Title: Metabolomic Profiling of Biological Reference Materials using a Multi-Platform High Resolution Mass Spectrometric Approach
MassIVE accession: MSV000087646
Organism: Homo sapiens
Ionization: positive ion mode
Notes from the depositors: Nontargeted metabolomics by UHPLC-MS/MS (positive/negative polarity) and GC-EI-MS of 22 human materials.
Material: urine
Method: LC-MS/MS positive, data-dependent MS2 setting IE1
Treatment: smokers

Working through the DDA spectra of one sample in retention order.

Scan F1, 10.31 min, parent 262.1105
95.086 100 C7H11+
141.091 78 C8H13O2+
262.109 40 C11H20NO4S+ (precursor)
216.104 31 C10H18NO2S+ (CH2O2 lost)
122.027 31 C3H8NO2S+
244.098 24
123.080 22 C8H11O+
164.037 12 C5H10NO3S+ (C6H10O lost)
94.032 11 C2H8NOS+
77.006 7 C2H5OS+
144.065 7 C6H10NO3+
81.070 6 C6H9+
99.081 5 C6H11O+
131.052 5 C6H11OS+
88.039 5 C3H6NO2+
199.078 5 C10H15O2S+ (CH5NO2 lost)
130.050 4 C5H8NO3+
216.140 4
What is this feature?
C11H20NO4S+; most likely C11H19NO4S as [M+H]+. No structure assigned. Likely class: Carboxylic acids and derivatives.

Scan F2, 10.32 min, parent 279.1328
279.132 100 C12H20N2NaO4+ (precursor)
144.065 30 C6H10NO3+
262.105 15 C12H17NNaO4+ (NH3 lost)
130.050 11 C5H8NO3+
169.058 10 C5H10N2NaO3+
152.032 7 C5H7NNaO3+
151.048 6 C5H8N2NaO2+
84.044 4 C4H6NO+
143.082 4 C6H11N2O2+
136.076 4 C8H10NO+
123.053 3 C4H8N2NaO+
147.077 3 C5H11N2O3+
261.113 3
243.139 3
91.054 2 C7H7+
105.070 2 C8H9+
219.138 2
261.151 2
Identity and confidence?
C12H20N2NaO4+; most likely C12H20N2O4 as [M+Na]+. No structure assigned.

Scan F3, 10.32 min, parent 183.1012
183.102 100 C10H15O3+ (precursor)
165.091 35 C10H13O2+ (H2O lost)
137.096 30 C9H13O+ (CH2O2 lost)
105.070 19 C8H9+ (C2H6O3 lost)
123.080 17 C8H11O+ (C2H4O2 lost)
119.086 16 C9H11+ (CH2O2 + H2O lost)
147.080 14 C10H11O+ (2 H2O lost)
95.085 12 C7H11+ (C3H4O3 lost)
113.059 11 C6H9O2+ (C4H6O lost)
109.065 10 C7H9O+ (C3H6O2 lost)
109.101 10 C8H13+ (C2H2O3 lost)
85.028 10 C4H5O2+ (C6H10O lost)
113.964 8
81.070 7 C6H9+
155.126 7
105.034 6 C7H5O+ (C3H10O2 lost)
93.070 6 C7H9+ (C3H6O3 lost)
127.076 5 C7H11O2+ (C3H4O lost)
Best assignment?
The ion is C10H15O3+.

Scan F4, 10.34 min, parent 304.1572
85.028 100 C4H5O2+
227.127 29 C12H19O4+ (C2H7NS lost)
209.117 26 C12H17O3+ (C2H9NOS lost)
145.050 26 C6H9O4+
191.107 23 C12H15O2+
60.081 19 C3H10N+
287.131 17 C14H23O4S+ (NH3 lost)
125.096 12 C8H13O+
245.138 11
304.156 8 C14H26NO4S+ (precursor)
145.101 7 C11H13+
103.039 7 C4H7O3+
163.111 6 C11H15O+
143.107 4 C8H15O2+
Best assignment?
Best ion formula, uncertain: C14H26NO4S+.

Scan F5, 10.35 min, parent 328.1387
152.107 100 C9H14NO+
91.054 94 C7H7+
85.028 56 C4H5O2+
119.085 51 C9H11+
134.096 49 C9H12N+
167.107 27 C10H15O2+
328.138 19 C15H22NO7+ (precursor)
60.081 10 C3H10N+
121.101 9 C9H13+
141.018 9 C6H5O4+
107.085 8 C8H11+
149.096 8 C10H13O+
157.049 7 C7H9O4+
269.139 6 C14H21O5+ (CHNO2 lost)
251.128 6 C14H19O4+ (CH3NO3 lost)
101.023 6 C4H5O3+
310.129 6 C15H20NO6+ (H2O lost)
117.070 5 C9H9+
What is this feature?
C15H22NO7+; most likely C15H21NO7 as [M+H]+. No structure assigned.
Ranked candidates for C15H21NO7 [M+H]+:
CC(Cc1ccccc1)NOC1OC(C(=O)O)C(O)C(O)C1O (in silico), p=0.19
not listed, p=0.81

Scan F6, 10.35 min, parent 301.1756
116.070 100 C5H10NO2+
158.117 39 C8H16NO2+
241.097 17
283.107 15
154.047 10
255.113 9
237.110 8
70.065 7 C4H8N+
229.097 4
186.112 4 C9H16NO3+
Identity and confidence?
C14H25N2O5+; most likely C14H24N2O5 as [M+H]+. No structure assigned.

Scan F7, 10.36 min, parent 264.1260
125.096 100 C8H13O+
247.100 55 C11H19O4S+ (NH3 lost)
97.101 44 C7H13+
143.107 39 C8H15O2+
58.065 30 C3H8N+
115.058 17 C6H11S+
264.124 15 C11H22NO4S+ (precursor)
83.085 13 C6H11+
55.054 8 C4H7+
218.119 6
246.115 5
107.085 4 C8H11+
Best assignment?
C11H22NO4S+; most likely C11H21NO4S as [M+H]+. No structure assigned. Likely class: Carboxylic acids and derivatives.
Ranked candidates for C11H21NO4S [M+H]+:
CCCCCC(CC(=O)O)SCC(N)C(=O)O (in silico), p=0.15
8-(2-amino-2-carboxyethyl)sulfanyloctanoic acid, NC(CSCCCCCCCC(=O)O)C(=O)O, p=0.04
not listed, p=0.81

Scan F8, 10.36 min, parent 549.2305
373.198 100 C20H30NaO5+
549.230 69 C26H38NaO11+ (precursor)
199.021 13 C6H8NaO6+
What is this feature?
C26H38NaO11+; most likely C26H38O11 as [M+Na]+. No structure assigned.
Ranked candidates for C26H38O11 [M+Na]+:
CC12CCC(OC3OC(C(=O)O)C(O)C(O)C3O)CC1CCC1C2C(=O)CC2(C)C1CCC2(O)C(=O)O, p=0.48
CC12CC(=O)C(OC3OC(C(=O)O)C(O)C(O)C3O)CC1CCC1C2CCC2(C)C1CCC2(O)C(=O)O, p=0.07
not listed, p=0.45
